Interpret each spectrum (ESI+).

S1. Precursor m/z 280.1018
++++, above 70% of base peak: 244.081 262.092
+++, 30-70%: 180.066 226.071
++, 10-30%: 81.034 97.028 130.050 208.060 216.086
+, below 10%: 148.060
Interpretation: Likely formula C10H17NO8 ([M+H]+, ion C10H18NO8+). Likely class: Carboxylic acids and derivatives. Eluted at 1.8 min.
Assigned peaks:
81.034: C5H5O+
97.028: C5H5O2+
130.050: C5H8NO3+
148.060: C5H10NO4+
180.066: C9H10NO3+
208.060: C10H10NO4+ (H8O4 lost)
216.086: C9H14NO5+ (CH2O2 + H2O lost)
226.071: C10H12NO5+ (3 H2O lost)
244.081: C10H14NO6+ (2 H2O lost)
262.092: C10H16NO7+ (H2O lost)
Chance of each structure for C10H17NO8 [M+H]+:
O=C(O)CCC(NCC1(O)OCC(O)C1O)C(=O)O (in silico), p=0.07
O=C(O)CCC(NCC(=O)C(O)C(O)CO)C(=O)O (in silico), p=0.04
NC(CCC(=O)O)C(=O)OCC1OC(O)C(O)C1O, p=0.04
none of these, p=0.85

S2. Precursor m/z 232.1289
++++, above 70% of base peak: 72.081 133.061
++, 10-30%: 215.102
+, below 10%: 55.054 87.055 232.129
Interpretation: The ion is C9H18N3O4+. Likely class: Carboxylic acids and derivatives. Eluted at 2.3 min.
Assigned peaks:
72.081: C4H10N+
87.055: C3H7N2O+
133.061: C4H9N2O3+ (C5H9NO lost)
215.102: C9H15N2O4+ (NH3 lost)
232.129: C9H18N3O4+ precursor

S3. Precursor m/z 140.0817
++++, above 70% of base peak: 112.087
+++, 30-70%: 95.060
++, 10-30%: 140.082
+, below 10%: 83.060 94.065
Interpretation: Likely formula C6H9N3O ([M+H]+, ion C6H10N3O+). Eluted at 2.2 min.
Assigned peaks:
95.060: C5H7N2+ (CH3NO lost)
112.087: C5H10N3+ (CO lost)
140.082: C6H10N3O+ precursor
Chance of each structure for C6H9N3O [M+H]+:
N-[2-(1H-imidazol-5-yl)ethyl]formamide, O=CNCCc1cnc[nH]1, p=0.46
none of these, p=0.54

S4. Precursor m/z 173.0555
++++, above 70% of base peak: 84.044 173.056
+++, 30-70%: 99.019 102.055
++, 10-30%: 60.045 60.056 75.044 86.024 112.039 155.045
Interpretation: Likely formula C6H8N2O4 ([M+H]+, ion C6H9N2O4+). Eluted at 1.9 min.
Assigned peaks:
60.045: C2H6NO+
75.044: C3H7O2+ (C3H2N2O2 lost)
84.044: C4H6NO+ (C2H3NO3 lost)
86.024: C3H4NO2+ (C3H5NO2 lost)
99.019: C3H3N2O2+ (C3H6O2 lost)
102.055: C4H8NO2+ (C2HNO2 lost)
112.039: C5H6NO2+ (CH3NO2 lost)
155.045: C6H7N2O3+ (H2O lost)
173.056: C6H9N2O4+ precursor

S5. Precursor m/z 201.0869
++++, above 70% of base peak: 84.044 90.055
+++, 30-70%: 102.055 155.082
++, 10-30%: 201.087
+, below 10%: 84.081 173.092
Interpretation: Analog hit: Pyroglutamylglycine | O=C(O)CNC(=O)C1CCC(=O)N1 | [M+H]+ | delta +14.0157 | +CH2. So [M+H]+ of C8H12N2O4. Treat the relationship as a lead only. Eluted at 2.0 min.
Assigned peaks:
84.044: C4H6NO+
90.055: C3H8NO2+
155.082: C7H11N2O2+ (CH2O2 lost)
173.092: C7H13N2O3+ (CO lost)
201.087: C8H13N2O4+ precursor

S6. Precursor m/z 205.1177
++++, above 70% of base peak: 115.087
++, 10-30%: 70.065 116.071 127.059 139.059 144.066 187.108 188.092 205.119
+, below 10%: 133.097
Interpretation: Likely formula C8H16N2O4 ([M+H]+, ion C8H17N2O4+). Likely class: Carboxylic acids and derivatives. Eluted at 1.9 min.
Assigned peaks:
70.065: C4H8N+
115.087: C5H11N2O+ (C3H6O3 lost)
116.071: C5H10NO2+ (C3H7NO2 lost)
133.097: C5H13N2O2+ (C3H4O2 lost)
144.066: C6H10NO3+ (C2H7NO lost)
187.108: C8H15N2O3+ (H2O lost)
188.092: C8H14NO4+ (NH3 lost)
205.119: C8H17N2O4+ precursor

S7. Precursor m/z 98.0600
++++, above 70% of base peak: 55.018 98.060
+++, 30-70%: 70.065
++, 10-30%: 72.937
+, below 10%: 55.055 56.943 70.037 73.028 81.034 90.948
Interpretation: The ion is C5H8NO+. May be an in-source fragment. Eluted at 1.9 min.
Assigned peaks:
55.018: C3H3O+ (C2H5N lost)
55.055: C4H7+ (HNCO lost)
70.065: C4H8N+ (CO lost)
81.034: C5H5O+ (NH3 lost)
98.060: C5H8NO+ precursor

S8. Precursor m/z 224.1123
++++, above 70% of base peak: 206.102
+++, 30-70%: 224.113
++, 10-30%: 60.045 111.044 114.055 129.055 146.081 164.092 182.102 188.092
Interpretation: Likely formula C8H17NO6 ([M+H]+, ion C8H18NO6+). Likely class: Organooxygen compounds. Eluted at 2.0 min.
Assigned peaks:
60.045: C2H6NO+
111.044: C6H7O2+
114.055: C5H8NO2+
129.055: C6H9O3+ (C2H9NO3 lost)
146.081: C6H12NO3+ (C2H6O3 lost)
164.092: C6H14NO4+ (C2H4O2 lost)
182.102: C6H16NO5+ (C2H2O lost)
188.092: C8H14NO4+ (2 H2O lost)
206.102: C8H16NO5+ (H2O lost)
224.113: C8H18NO6+ precursor
Chance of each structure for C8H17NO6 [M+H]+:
N-(1,3,4,5,6-pentahydroxyhexan-2-yl)acetamide, CC(=O)NC(CO)C(O)C(O)C(O)CO, p=0.45
N-[(2S,3R,4R,5R)-2,3,4,5,6-pentahydroxyhexyl]acetamide, CC(=O)NCC(O)C(O)C(O)C(O)CO, p=0.10
CC(=O)NC(CO)C(O)C(CO)OCO, p=0.04
none of these, p=0.41

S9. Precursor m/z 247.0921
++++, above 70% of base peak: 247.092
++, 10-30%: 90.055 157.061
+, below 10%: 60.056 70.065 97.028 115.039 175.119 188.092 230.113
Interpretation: The ion is C9H15N2O6+. Eluted at 2.0 min.
Assigned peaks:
70.065: C4H8N+
90.055: C3H8NO2+
97.028: C5H5O2+
115.039: C5H7O3+
157.061: C6H9N2O3+ (C3H6O3 lost)
188.092: C8H14NO4+ (CHNO2 lost)
247.092: C9H15N2O6+ precursor
Chance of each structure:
5,6-Dihydrouridine, O=C1CCN(C2OC(CO)C(O)C2O)C(=O)N1 as [M+H]+, p=0.14
CC(NC(=O)NC1OC(CO)C(O)C1O)C(=O)O as [M+H-H2O]+, p=0.11
none of these, p=0.75

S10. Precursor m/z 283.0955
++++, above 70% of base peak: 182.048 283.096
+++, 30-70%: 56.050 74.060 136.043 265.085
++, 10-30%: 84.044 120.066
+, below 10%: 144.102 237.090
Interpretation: Likely formula C9H18N2O6S ([M+H]+, ion C9H19N2O6S+). Likely class: Carboxylic acids and derivatives. Eluted at 2.1 min.
Assigned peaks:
56.050: C3H6N+
74.060: C3H8NO+
84.044: C4H6NO+
120.066: C4H10NO3+
136.043: C4H10NO2S+
144.102: C7H14NO2+
182.048: C5H12NO4S+
237.090: C8H17N2O4S+ (CH2O2 lost)
265.085: C9H17N2O5S+ (H2O lost)
283.096: C9H19N2O6S+ precursor
Chance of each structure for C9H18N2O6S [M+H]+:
CC(O)C(N)C(=O)NC(CCS(C)(=O)=O)C(=O)O (in silico), p=0.20
none of these, p=0.80

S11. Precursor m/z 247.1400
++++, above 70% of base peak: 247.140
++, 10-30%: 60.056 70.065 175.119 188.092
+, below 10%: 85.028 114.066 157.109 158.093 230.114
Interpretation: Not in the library, but it fragments like Arginine ethyl ester (CCOC(=O)C(N)CCCNC(=N)N) offset by +43.9898 = +CO2. So [M+H]+ of C9H18N4O4. The link is tentative. Eluted at 2.2 min.
Assigned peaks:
70.065: C4H8N+
157.109: C6H13N4O+ (C3H6O3 lost)
158.093: C6H12N3O2+ (C3H7NO2 lost)
188.092: C8H14NO4+ (CH5N3 lost)
230.114: C9H16N3O4+ (NH3 lost)
247.140: C9H19N4O4+ precursor

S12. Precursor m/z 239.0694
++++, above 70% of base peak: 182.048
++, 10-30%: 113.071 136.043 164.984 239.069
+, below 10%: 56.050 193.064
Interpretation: Likely formula C7H14N2O5S ([M+H]+, ion C7H15N2O5S+). Likely class: Carboxylic acids and derivatives. Eluted at 1.8 min.
Assigned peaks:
56.050: C3H6N+
113.071: C5H9N2O+
136.043: C4H10NO2S+
164.984: C4H5O5S+ (C3H10N2 lost)
182.048: C5H12NO4S+ (C2H3NO lost)
239.069: C7H15N2O5S+ precursor
Chance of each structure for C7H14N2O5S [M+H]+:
2-[(2-aminoacetyl)amino]-4-methylsulfonylbutanoic acid, CS(=O)(=O)CCC(NC(=O)CN)C(=O)O (in silico), p=0.25
none of these, p=0.75

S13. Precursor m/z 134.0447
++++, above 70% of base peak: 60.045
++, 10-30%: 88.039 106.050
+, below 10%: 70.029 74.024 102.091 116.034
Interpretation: Likely formula C4H7NO4 ([M+H]+, ion C4H8NO4+). Likely class: Carboxylic acids and derivatives. Eluted at 2.0 min.
Assigned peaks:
60.045: C2H6NO+ (C2H2O3 lost)
70.029: C3H4NO+ (CH2O2 + H2O lost)
74.024: C2H4NO2+ (C2H4O2 lost)
88.039: C3H6NO2+ (CH2O2 lost)
106.050: C3H8NO3+ (CO lost)
116.034: C4H6NO3+ (H2O lost)
Chance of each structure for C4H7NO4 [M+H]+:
2-formamido-3-hydroxypropanoic acid, O=CNC(CO)C(=O)O (in silico), p=0.07
2-amino-3-formyloxypropanoic acid, NC(COC=O)C(=O)O, p=0.06
3-amino-4-hydroxy-2-oxobutanoic acid, NC(CO)C(=O)C(=O)O, p=0.05
none of these, p=0.82

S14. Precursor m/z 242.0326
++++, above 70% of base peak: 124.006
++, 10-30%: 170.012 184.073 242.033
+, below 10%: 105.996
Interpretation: Ion formula probably C6H12NO7S+. Likely class: Carboxylic acids and derivatives. Eluted at 2.2 min.
Assigned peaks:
124.006: C2H6NO3S+
170.012: C3H8NO5S+ (C3H4O2 lost)
242.033: C6H12NO7S+ precursor

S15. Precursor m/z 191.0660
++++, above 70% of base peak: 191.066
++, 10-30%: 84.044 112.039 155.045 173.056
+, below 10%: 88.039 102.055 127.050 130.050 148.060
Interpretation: Likely formula C6H10N2O5 ([M+H]+, ion C6H11N2O5+). Eluted at 2.2 min.
Assigned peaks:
84.044: C4H6NO+
88.039: C3H6NO2+
102.055: C4H8NO2+ (C2H3NO3 lost)
112.039: C5H6NO2+ (CH5NO3 lost)
127.050: C5H7N2O2+ (CH2O2 + H2O lost)
130.050: C5H8NO3+ (CH3NO2 lost)
148.060: C5H10NO4+ (HNCO lost)
155.045: C6H7N2O3+ (2 H2O lost)
173.056: C6H9N2O4+ (H2O lost)
191.066: C6H11N2O5+ precursor

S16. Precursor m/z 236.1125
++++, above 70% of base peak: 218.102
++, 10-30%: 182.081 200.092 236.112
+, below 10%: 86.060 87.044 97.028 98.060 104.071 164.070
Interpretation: Likely formula C9H17NO6 ([M+H]+, ion C9H18NO6+). Likely class: Carboxylic acids and derivatives. Eluted at 2.1 min.
Assigned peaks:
86.060: C4H8NO+
87.044: C4H7O2+
97.028: C5H5O2+
98.060: C5H8NO+
104.071: C4H10NO2+
182.081: C9H12NO3+ (3 H2O lost)
200.092: C9H14NO4+ (2 H2O lost)
218.102: C9H16NO5+ (H2O lost)
236.112: C9H18NO6+ precursor

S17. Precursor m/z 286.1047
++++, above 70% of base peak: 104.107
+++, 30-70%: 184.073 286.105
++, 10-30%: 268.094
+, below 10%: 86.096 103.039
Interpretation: The ion is C9H21NO7P+. Likely class: Glycerophospholipids. Eluted at 2.0 min.
Assigned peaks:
86.096: C5H12N+
104.107: C5H14NO+
184.073: C5H15NO4P+
268.094: C9H19NO6P+ (H2O lost)
286.105: C9H21NO7P+ precursor
Chance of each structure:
alpha-lysophosphatidylcholine, C[N+](C)(C)CCOP(=O)(O)OCC(CO)OC=O as [M+H]+, p=0.23
C[N+](C)(C)CCOP(=O)([O-])OCC(O)COC=O as [M+H]+ (in silico), p=0.14
none of these, p=0.63

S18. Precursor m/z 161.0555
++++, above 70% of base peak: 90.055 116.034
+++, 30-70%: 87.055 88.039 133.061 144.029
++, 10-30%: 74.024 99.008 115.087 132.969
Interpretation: Likely formula C5H8N2O4 ([M+H]+, ion C5H9N2O4+). Likely class: Carboxylic acids and derivatives. Eluted at 1.9 min.
Assigned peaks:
74.024: C2H4NO2+ (C3H5NO2 lost)
87.055: C3H7N2O+ (C2H2O3 lost)
88.039: C3H6NO2+ (C2H3NO2 lost)
90.055: C3H8NO2+ (C2HNO2 lost)
99.008: C4H3O3+ (CH6N2O lost)
116.034: C4H6NO3+ (CH3NO lost)
133.061: C4H9N2O3+ (CO lost)
144.029: C5H6NO4+ (NH3 lost)
Chance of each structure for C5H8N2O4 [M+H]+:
4-amino-2-formamido-4-oxobutanoic acid, NC(=O)CC(NC=O)C(=O)O, p=0.44
2-amino-4-formamido-4-oxobutanoic acid, NC(CC(=O)NC=O)C(=O)O, p=0.04
none of these, p=0.52

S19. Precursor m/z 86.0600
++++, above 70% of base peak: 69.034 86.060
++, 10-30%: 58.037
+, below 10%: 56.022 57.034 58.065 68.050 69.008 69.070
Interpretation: The ion is C4H8NO+. Eluted at 2.1 min.
Assigned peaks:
57.034: C3H5O+ (CH3N lost)
58.065: C3H8N+ (CO lost)
68.050: C4H6N+ (H2O lost)
69.034: C4H5O+ (NH3 lost)
86.060: C4H8NO+ precursor

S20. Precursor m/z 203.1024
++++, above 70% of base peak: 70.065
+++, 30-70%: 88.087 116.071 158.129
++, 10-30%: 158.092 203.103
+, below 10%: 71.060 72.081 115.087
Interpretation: Likely formula C8H14N2O4 ([M+H]+, ion C8H15N2O4+). Likely class: Carboxylic acids and derivatives. Eluted at 2.0 min.
Assigned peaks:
70.065: C4H8N+
71.060: C3H7N2+
116.071: C5H10NO2+ (C3H5NO2 lost)
203.103: C8H15N2O4+ precursor

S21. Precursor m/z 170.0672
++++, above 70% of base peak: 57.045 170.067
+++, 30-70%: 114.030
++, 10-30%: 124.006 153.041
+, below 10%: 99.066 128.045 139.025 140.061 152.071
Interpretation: Likely formula C5H7N5O2 ([M+H]+, ion C5H8N5O2+). Eluted at 1.9 min.
Assigned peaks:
57.045: C2H5N2+
114.030: C3H4N3O2+ (C2H4N2 lost)
128.045: C4H6N3O2+ (CH2N2 lost)
139.025: C4H3N4O2+ (CH5N lost)
153.041: C5H5N4O2+ (NH3 lost)
170.067: C5H8N5O2+ precursor

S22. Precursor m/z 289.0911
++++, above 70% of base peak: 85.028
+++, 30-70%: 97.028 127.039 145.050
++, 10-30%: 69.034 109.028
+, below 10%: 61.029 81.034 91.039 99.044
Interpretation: The ion is C12H17O8+. Eluted at 1.8 min.
Assigned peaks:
61.029: C2H5O2+
69.034: C4H5O+
81.034: C5H5O+
85.028: C4H5O2+
91.039: C3H7O3+
97.028: C5H5O2+
99.044: C5H7O2+
109.028: C6H5O2+
127.039: C6H7O3+
145.050: C6H9O4+

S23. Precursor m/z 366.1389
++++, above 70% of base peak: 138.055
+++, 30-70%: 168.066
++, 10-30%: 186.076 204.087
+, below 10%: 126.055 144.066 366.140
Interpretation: [M+H-H2O]+, C14H25NO11, CC(=O)NC1C(O)OC(CO)C(OC2OC(CO)C(O)C(O)C2O)C1O, Gal.beta.1-4GlcNAc [level 2] Could also be Glycan Lacto-N-biose (CC(=O)NC1C(O)OC(CO)C(O)C1OC1OC(CO)C(O)C(O)C1O). Class: Organic oxygen compounds / Organooxygen compounds. Eluted at 2.3 min.
Assigned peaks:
126.055: C6H8NO2+
138.055: C7H8NO2+
144.066: C6H10NO3+
168.066: C8H10NO3+
186.076: C8H12NO4+
204.087: C8H14NO5+
366.140: C14H24NO10+ precursor

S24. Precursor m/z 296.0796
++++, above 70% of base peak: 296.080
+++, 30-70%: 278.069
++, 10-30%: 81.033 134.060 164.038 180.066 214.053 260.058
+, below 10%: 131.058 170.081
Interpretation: Ion formula probably C10H18NO7S+. This ion alone may not settle the call. Eluted at 2.0 min.
Assigned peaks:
81.033: C5H5O+
134.060: C8H8NO+
164.038: C5H10NO3S+
170.081: C8H12NO3+
180.066: C9H10NO3+
214.053: C9H12NO3S+ (CH6O4 lost)
260.058: C10H14NO5S+ (2 H2O lost)
278.069: C10H16NO6S+ (H2O lost)
296.080: C10H18NO7S+ precursor

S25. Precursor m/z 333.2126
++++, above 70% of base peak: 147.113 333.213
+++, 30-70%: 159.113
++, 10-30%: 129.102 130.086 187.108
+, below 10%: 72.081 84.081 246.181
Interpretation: Likely formula C14H28N4O5 ([M+H]+, ion C14H29N4O5+). Likely class: Polypeptides. Eluted at 2.3 min.
Assigned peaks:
72.081: C4H10N+
84.081: C5H10N+
129.102: C6H13N2O+
130.086: C6H12NO2+
147.113: C6H15N2O2+
159.113: C7H15N2O2+
187.108: C8H15N2O3+
246.181: C11H24N3O3+ (C3H5NO2 lost)
333.213: C14H29N4O5+ precursor
Chance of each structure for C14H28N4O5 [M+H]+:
serylvalyllysine, CC(C)C(NC(=O)C(N)CO)C(=O)NC(CCCCN)C(=O)O, p=0.45
none of these, p=0.55

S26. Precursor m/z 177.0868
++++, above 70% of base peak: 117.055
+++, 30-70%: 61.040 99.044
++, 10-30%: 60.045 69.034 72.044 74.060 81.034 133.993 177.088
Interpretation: The ion is C6H13N2O4+. May be an in-source fragment. Eluted at 2.0 min.
Assigned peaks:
60.045: C2H6NO+
69.034: C4H5O+
72.044: C3H6NO+
74.060: C3H8NO+
81.034: C5H5O+ (CH8N2O3 lost)
99.044: C5H7O2+ (CH6N2O2 lost)
117.055: C5H9O3+ (CH4N2O lost)
177.088: C6H13N2O4+ precursor

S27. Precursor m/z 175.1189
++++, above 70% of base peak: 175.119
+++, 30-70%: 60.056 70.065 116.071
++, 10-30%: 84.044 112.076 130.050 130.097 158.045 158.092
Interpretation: The ion is C6H15N4O2+. Likely class: Carboxylic acids and derivatives. May be an in-source fragment. Eluted at 2.4 min.
Assigned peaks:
70.065: C4H8N+
84.044: C4H6NO+ (C2H9N3O lost)
116.071: C5H10NO2+ (CH5N3 lost)
130.097: C5H12N3O+ (CH3NO lost)
158.092: C6H12N3O2+ (NH3 lost)
175.119: C6H15N4O2+ precursor

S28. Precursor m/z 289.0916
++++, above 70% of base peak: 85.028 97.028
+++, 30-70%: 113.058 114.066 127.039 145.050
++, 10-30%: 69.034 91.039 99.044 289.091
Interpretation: The ion is C12H17O8+. Eluted at 2.3 min.
Assigned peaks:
69.034: C4H5O+
85.028: C4H5O2+
91.039: C3H7O3+
97.028: C5H5O2+
99.044: C5H7O2+
127.039: C6H7O3+
145.050: C6H9O4+
289.091: C12H17O8+ precursor

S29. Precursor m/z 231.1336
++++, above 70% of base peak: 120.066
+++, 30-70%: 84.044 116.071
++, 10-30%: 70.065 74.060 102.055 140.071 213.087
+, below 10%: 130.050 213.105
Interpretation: The ion is C10H19N2O4+. Likely class: Carboxylic acids and derivatives. Eluted at 1.9 min.
Assigned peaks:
70.065: C4H8N+
74.060: C3H8NO+
84.044: C4H6NO+
102.055: C4H8NO2+
116.071: C5H10NO2+
120.066: C4H10NO3+
130.050: C5H8NO3+
140.071: C7H10NO2+ (C3H9NO2 lost)
Chance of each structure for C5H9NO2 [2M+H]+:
Proline, O=C(O)C1CCCN1, p=0.10
none of these, p=0.90

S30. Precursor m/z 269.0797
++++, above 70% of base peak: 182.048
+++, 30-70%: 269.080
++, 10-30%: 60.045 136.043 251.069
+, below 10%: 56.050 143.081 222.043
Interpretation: Likely formula C8H16N2O6S ([M+H]+, ion C8H17N2O6S+). Likely class: Carboxylic acids and derivatives. Eluted at 1.8 min.
Assigned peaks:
56.050: C3H6N+
60.045: C2H6NO+
136.043: C4H10NO2S+
143.081: C6H11N2O2+
182.048: C5H12NO4S+ (C3H5NO2 lost)
251.069: C8H15N2O5S+ (H2O lost)
269.080: C8H17N2O6S+ precursor
Chance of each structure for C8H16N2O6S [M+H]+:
CS(=O)(=O)CCC(NC(=O)C(N)CO)C(=O)O (in silico), p=0.21
none of these, p=0.79

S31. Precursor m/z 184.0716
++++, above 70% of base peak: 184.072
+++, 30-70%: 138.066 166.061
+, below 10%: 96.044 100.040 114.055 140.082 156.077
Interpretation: Likely formula C7H9N3O3 ([M+H]+, ion C7H10N3O3+). Eluted at 2.4 min.
Assigned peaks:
96.044: C5H6NO+ (C2H4N2O2 lost)
114.055: C5H8NO2+ (C2H2N2O lost)
138.066: C6H8N3O+ (CH2O2 lost)
140.082: C6H10N3O+ (CO2 lost)
166.061: C7H8N3O2+ (H2O lost)
184.072: C7H10N3O3+ precursor

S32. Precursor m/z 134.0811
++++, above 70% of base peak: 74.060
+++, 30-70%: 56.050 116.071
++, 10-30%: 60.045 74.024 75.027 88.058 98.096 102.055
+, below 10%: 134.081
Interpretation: Likely formula C5H11NO3 ([M+H]+, ion C5H12NO3+). Likely class: Carboxylic acids and derivatives. Eluted at 2.4 min.
Assigned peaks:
56.050: C3H6N+ (C2H6O3 lost)
60.045: C2H6NO+ (C3H6O2 lost)
74.024: C2H4NO2+ (C3H8O lost)
74.060: C3H8NO+ (C2H4O2 lost)
102.055: C4H8NO2+ (CH4O lost)
116.071: C5H10NO2+ (H2O lost)
134.081: C5H12NO3+ precursor
Chance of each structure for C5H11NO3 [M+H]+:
methyl (2S)-2-amino-4-hydroxybutanoate, COC(=O)C(N)CCO (in silico), p=0.13
methyl (2S,3S)-2-amino-3-hydroxybutanoate, COC(=O)C(N)C(C)O, p=0.05
none of these, p=0.82

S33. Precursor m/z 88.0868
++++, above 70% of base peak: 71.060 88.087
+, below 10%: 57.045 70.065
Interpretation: Likely formula C3H9N3 ([M+H]+, ion C3H10N3+). Eluted at 2.3 min.
Assigned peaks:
71.060: C3H7N2+ (NH3 lost)
88.087: C3H10N3+ precursor

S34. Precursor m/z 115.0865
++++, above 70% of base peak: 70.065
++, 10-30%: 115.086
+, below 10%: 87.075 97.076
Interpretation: Likely formula C5H10N2O ([M+H]+, ion C5H11N2O+). Likely class: Carboxylic acids and derivatives. Eluted at 1.7 min.
Assigned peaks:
70.065: C4H8N+ (CH3NO lost)
97.076: C5H9N2+ (H2O lost)
115.086: C5H11N2O+ precursor
Chance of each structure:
3-aminopiperidin-2-one, NC1CCCNC1=O as [M+H]+, p=0.37
prolinamide, NC(=O)C1CCCN1 as [M+H]+, p=0.06
Ornithine, NCCCC(N)C(=O)O as [M+H-H2O]+, p=0.05
none of these, p=0.52

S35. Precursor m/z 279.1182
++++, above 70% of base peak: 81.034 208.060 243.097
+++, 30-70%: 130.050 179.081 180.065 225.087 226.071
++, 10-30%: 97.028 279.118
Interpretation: Likely formula C10H18N2O7 ([M+H]+, ion C10H19N2O7+). Likely class: Carboxylic acids and derivatives. Eluted at 1.7 min.
Assigned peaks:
81.034: C5H5O+
97.028: C5H5O2+
130.050: C5H8NO3+
179.081: C9H11N2O2+
180.065: C9H10NO3+ (CH9NO4 lost)
208.060: C10H10NO4+ (H9NO3 lost)
225.087: C10H13N2O4+ (3 H2O lost)
226.071: C10H12NO5+ (2 H2O + NH3 lost)
243.097: C10H15N2O5+ (2 H2O lost)
279.118: C10H19N2O7+ precursor

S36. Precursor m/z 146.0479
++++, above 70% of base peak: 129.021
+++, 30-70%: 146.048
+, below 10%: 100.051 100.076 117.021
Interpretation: Likely formula C5H8ClN3 ([M+H]+, ion C5H9ClN3+). Eluted at 2.0 min.
Assigned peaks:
117.021: C4H6ClN2+ (CH3N lost)
129.021: C5H6ClN2+ (NH3 lost)
146.048: C5H9ClN3+ precursor
Chance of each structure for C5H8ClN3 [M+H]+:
2-(4-chloro-1H-imidazol-5-yl)ethanamine, NCCc1[nH]cnc1Cl, p=0.13
none of these, p=0.87

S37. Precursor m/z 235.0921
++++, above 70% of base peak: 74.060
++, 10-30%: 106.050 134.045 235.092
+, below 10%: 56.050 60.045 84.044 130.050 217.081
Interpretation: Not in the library, but it fragments like gamma-Glu-Thr-Gly (CC(O)C(NC(=O)CCC(N)C(=O)O)C(=O)NCC(=O)O) offset by -71.0371 = -C3H5NO. So [M+H]+ of C8H14N2O6. The link is tentative. Eluted at 1.7 min.
Assigned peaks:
56.050: C3H6N+
74.060: C3H8NO+
84.044: C4H6NO+
106.050: C3H8NO3+
130.050: C5H8NO3+
217.081: C8H13N2O5+ (H2O lost)
235.092: C8H15N2O6+ precursor

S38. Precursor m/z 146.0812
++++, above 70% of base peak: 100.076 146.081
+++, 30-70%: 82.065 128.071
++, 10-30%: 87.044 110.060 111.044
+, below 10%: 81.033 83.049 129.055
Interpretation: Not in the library, but it fragments like 2-Amino-4-ethoxy-3-hydroxybutanoic acid (CCOCC(O)C(N)C(=O)O) offset by -18.0106 = -H2O. That gives C6H12NO3+. The scaffold is a hypothesis. Eluted at 1.8 min.
Assigned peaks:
81.033: C5H5O+ (CH7NO2 lost)
82.065: C5H8N+ (CH2O2 + H2O lost)
83.049: C5H7O+ (CH5NO2 lost)
100.076: C5H10NO+ (CH2O2 lost)
110.060: C6H8NO+ (2 H2O lost)
111.044: C6H7O2+ (H2O + NH3 lost)
128.071: C6H10NO2+ (H2O lost)
129.055: C6H9O3+ (NH3 lost)
146.081: C6H12NO3+ precursor

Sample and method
Sample origin: Homo sapiens
Method: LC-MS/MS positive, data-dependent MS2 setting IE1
Material: vaginal fluid
Study: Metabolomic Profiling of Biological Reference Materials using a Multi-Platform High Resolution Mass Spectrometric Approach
Tags: Metabolomics, Biofluid
MassIVE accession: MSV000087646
